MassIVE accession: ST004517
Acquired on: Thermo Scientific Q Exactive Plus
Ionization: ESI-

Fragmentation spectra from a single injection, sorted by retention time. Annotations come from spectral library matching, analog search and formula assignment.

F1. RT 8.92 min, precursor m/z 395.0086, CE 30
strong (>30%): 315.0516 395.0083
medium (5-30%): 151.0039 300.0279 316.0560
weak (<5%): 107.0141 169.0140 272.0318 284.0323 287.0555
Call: Composition C16H11O10S-; not identified further. Class: Flavonoids. Estimated probability 0.99.
Assigned peaks: 395.0083 C16H11O10S- precursor; 315.0516 C16H11O7- (loss of SO3); 300.0279 C15H8O7-•

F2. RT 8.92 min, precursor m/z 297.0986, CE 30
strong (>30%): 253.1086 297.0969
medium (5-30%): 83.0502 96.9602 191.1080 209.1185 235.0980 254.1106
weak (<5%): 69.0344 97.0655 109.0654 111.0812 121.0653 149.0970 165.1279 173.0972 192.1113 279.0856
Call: Ion C14H17O7-, likely [M-H]- of C14H18O7; structure open. Estimated probability 0.98.
Assigned peaks: 297.0969 C14H17O7- precursor; 253.1086 C13H17O5- (loss of CO2); 235.0980 C13H15O4- (loss of CH2O3); 209.1185 C12H17O3- (loss of C2O4); 191.1080 C12H15O2-; 149.0970 C10H13O-; 121.0653 C8H9O-; 109.0654 C7H9O-; 83.0502 C5H7O-

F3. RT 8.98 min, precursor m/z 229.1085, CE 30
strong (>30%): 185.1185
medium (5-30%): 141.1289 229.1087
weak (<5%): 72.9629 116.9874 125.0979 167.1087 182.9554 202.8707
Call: Ion C11H17O5-, likely [M-H]- of C11H18O5; structure open. Estimated probability 0.99.
Assigned peaks: 229.1087 C11H17O5- precursor; 185.1185 C10H17O3- (loss of CO2); 167.1087 C10H15O2- (loss of CH2O3); 141.1289 C9H17O- (loss of C2O4)

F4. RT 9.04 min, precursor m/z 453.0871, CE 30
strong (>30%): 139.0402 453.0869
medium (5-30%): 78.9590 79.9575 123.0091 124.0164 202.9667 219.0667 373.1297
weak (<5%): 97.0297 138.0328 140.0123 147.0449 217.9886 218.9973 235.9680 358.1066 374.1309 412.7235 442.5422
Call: Ion C20H21O10S-, likely [M-H]- of C20H22O10S; structure open. Estimated probability 0.99.
Assigned peaks: 453.0869 C20H21O10S- precursor; 373.1297 C20H21O7- (loss of SO3); 358.1066 C19H18O7-•; 219.0667 C12H11O4-; 218.9973 C7H7O6S-; 147.0449 C9H7O2-; 140.0123 C6H4O4-•; 139.0402 C7H7O3-; 124.0164 C6H4O3-•; 97.0297 C5H5O2-

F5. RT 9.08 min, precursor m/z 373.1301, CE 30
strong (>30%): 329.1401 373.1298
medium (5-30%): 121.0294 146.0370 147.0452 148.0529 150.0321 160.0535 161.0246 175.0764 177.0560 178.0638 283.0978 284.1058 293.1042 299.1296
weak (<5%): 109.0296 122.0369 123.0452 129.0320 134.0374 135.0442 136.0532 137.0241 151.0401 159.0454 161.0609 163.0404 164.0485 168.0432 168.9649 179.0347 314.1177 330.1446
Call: Composition C20H21O7-; not identified further. Estimated probability 1.00.
Assigned peaks: 373.1298 C20H21O7- precursor; 329.1401 C19H21O5- (loss of CO2); 299.1296 C18H19O4- (loss of C2H2O3); 293.1042 C15H17O6- (loss of C5H4O); 284.1058 C17H16O4-•; 283.0978 C17H15O4- (loss of C3H6O3); 177.0560 C10H9O3-; 175.0764 C11H11O2-; 163.0404 C9H7O3-; 161.0609 C10H9O2-; 161.0246 C9H5O3-; 159.0454 C10H7O2-; 147.0452 C9H7O2-; 121.0294 C7H5O2-; 109.0296 C6H5O2-

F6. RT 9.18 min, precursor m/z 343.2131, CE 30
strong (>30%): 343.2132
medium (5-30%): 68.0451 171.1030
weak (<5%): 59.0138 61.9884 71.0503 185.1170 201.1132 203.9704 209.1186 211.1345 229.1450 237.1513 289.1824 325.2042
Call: Composition C18H31O6-; not identified further. Estimated probability 1.00.
Assigned peaks: 343.2132 C18H31O6- precursor; 289.1824 C18H25O3- (loss of 3 H2O); 229.1450 C12H21O4-; 211.1345 C12H19O3-; 209.1186 C12H17O3-; 201.1132 C10H17O4-; 171.1030 C9H15O3-; 71.0503 C4H7O-; 59.0138 C2H3O2-

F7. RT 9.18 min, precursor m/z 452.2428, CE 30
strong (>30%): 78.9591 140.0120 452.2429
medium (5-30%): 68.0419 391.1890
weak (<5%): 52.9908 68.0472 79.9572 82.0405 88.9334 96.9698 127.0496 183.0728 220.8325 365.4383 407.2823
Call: Ion C20H39NO8P-, likely [M-H]- of C20H40NO8P; structure open. Estimated probability 0.92.
Assigned peaks: 452.2429 C20H39NO8P- precursor; 391.1890 C18H32O7P- (loss of C2H7NO); 140.0120 C2H7NO4P-; 96.9698 H2O4P-; 78.9591 O3P-

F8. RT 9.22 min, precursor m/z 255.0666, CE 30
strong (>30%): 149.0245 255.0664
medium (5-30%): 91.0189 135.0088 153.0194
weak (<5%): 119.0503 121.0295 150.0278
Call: C15H12O4, seen as [M-H]-. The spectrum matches Dihydrodaidzein, O=C1c2ccc(O)cc2OCC1c1ccc(O)cc1 (MSI level 2).
Assigned peaks: 255.0664 C15H11O4- precursor; 153.0194 C7H5O4-; 149.0245 C8H5O3-; 121.0295 C7H5O2-; 119.0503 C8H7O-

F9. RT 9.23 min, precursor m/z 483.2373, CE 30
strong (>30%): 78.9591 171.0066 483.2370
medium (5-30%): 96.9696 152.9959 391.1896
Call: Ion C21H40O10P-, likely [M-H]- of C21H41O10P; structure open. Estimated probability 0.79.
Assigned peaks: 483.2370 C21H40O10P- precursor; 391.1896 C18H32O7P- (loss of C3H8O3); 171.0066 C3H8O6P-; 152.9959 C3H6O5P-; 96.9696 H2O4P-; 78.9591 O3P-

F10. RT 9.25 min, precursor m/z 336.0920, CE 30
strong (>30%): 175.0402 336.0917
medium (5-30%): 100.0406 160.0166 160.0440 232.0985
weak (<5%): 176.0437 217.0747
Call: Best formula C16H19NO5S as [M-H]-; not identified further.
Assigned peaks: 336.0917 C16H18NO5S- precursor; 232.0985 C13H14NO3-; 175.0402 C10H7O3-; 160.0440 C6H10NO2S-; 100.0406 C4H6NO2-

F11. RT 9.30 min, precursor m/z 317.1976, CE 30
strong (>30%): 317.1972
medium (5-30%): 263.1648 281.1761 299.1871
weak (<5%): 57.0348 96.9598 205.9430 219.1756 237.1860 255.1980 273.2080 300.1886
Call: Ion C16H29O6-, likely [M-H]- of C16H30O6; structure open. Class: Fatty Acyls. Estimated probability 0.99.
Assigned peaks: 317.1972 C16H29O6- precursor; 299.1871 C16H27O5- (loss of H2O); 281.1761 C16H25O4- (loss of 2 H2O); 273.2080 C15H29O4- (loss of CO2); 263.1648 C16H23O3- (loss of 3 H2O); 255.1980 C15H27O3- (loss of CH2O3); 237.1860 C15H25O2- (loss of CH4O4); 219.1756 C15H23O- (loss of CH6O5); 57.0348 C3H5O-
Ranked candidates for C16H30O6 [M-H]-: 7,8-dihydroxyhexadecanedioic acid, O=C(O)CCCCCCCC(O)C(O)CCCCCC(=O)O 0.15; O=C(O)CCCCCCC(O)C(O)CCCCCCC(=O)O (in silico) 0.09; none of these 0.76

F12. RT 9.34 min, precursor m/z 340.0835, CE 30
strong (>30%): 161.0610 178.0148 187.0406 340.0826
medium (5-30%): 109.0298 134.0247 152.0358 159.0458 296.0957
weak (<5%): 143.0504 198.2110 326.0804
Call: Ion formula probably C18H14NO6-. Estimated probability 0.86.
Assigned peaks: 340.0826 C18H14NO6- precursor; 187.0406 C11H7O3-; 161.0610 C10H9O2-; 159.0458 C10H7O2-; 152.0358 C7H6NO3-; 134.0247 C7H4NO2-; 109.0298 C6H5O2-

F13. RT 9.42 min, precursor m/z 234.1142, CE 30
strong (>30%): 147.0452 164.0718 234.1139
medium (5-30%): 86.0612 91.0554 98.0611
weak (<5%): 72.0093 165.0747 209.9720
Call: Composition C13H16NO3-; not identified further. Class: Carboxylic acids and derivatives. Estimated probability 1.00.
Assigned peaks: 234.1139 C13H16NO3- precursor; 164.0718 C9H10NO2- (loss of C4H6O); 147.0452 C9H7O2- (loss of C4H9NO); 98.0611 C5H8NO-; 91.0554 C7H7-; 86.0612 C4H8NO-

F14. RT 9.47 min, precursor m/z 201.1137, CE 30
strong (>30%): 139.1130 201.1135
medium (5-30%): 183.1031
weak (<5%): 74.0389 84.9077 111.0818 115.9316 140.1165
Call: Ion C10H17O4-, likely [M-H]- of C10H18O4; structure open. Estimated probability 0.98.
Assigned peaks: 201.1135 C10H17O4- precursor; 183.1031 C10H15O3- (loss of H2O); 139.1130 C9H15O- (loss of CH2O3)

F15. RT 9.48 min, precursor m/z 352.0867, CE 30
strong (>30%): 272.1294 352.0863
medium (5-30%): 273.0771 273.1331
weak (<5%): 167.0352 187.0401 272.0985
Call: Ion C16H18NO6S-, likely [M-H]- of C16H19NO6S; structure open. Estimated probability 0.93.
Assigned peaks: 352.0863 C16H18NO6S- precursor; 273.0771 C15H13O5- (loss of CH5NOS); 272.1294 C16H18NO3- (loss of SO3); 167.0352 C8H7O4-

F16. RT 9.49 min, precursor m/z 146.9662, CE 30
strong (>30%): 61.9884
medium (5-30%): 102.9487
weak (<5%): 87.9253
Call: Not annotated.

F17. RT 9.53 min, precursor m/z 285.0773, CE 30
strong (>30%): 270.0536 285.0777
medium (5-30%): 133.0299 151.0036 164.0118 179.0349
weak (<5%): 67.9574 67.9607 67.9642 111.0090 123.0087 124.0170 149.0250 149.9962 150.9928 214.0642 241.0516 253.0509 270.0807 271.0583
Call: Ion C16H13O5-, likely [M-H]- of C16H14O5; structure open. Estimated probability 0.99.
Assigned peaks: 285.0777 C16H13O5- precursor; 270.0536 C15H10O5-•; 253.0509 C15H9O4- (loss of CH4O); 241.0516 C14H9O4- (loss of C2H4O); 179.0349 C9H7O4-; 133.0299 C8H5O2-
Ranked candidates for C16H14O5 [M-H]-: Dihydroglycitein, COc1cc2c(cc1O)OCC(c1ccc(O)cc1)C2=O 0.05; COc1c(O)ccc2c1OCC(c1ccc(O)cc1)C2=O (in silico) 0.05; none of these 0.90

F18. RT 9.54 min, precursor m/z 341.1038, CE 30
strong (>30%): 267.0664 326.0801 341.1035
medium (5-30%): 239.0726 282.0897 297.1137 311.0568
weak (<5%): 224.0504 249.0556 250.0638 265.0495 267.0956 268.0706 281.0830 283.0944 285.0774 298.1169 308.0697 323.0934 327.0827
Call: Composition C19H17O6-; not identified further. Estimated probability 1.00.
Assigned peaks: 341.1035 C19H17O6- precursor; 326.0801 C18H14O6-•; 323.0934 C19H15O5- (loss of H2O); 311.0568 C17H11O6- (loss of C2H6); 297.1137 C18H17O4- (loss of CO2); 282.0897 C17H14O4-•; 281.0830 C17H13O4- (loss of C2H4O2); 267.0664 C16H11O4- (loss of C3H6O2); 249.0556 C16H9O3- (loss of C3H8O3); 239.0726 C15H11O3-
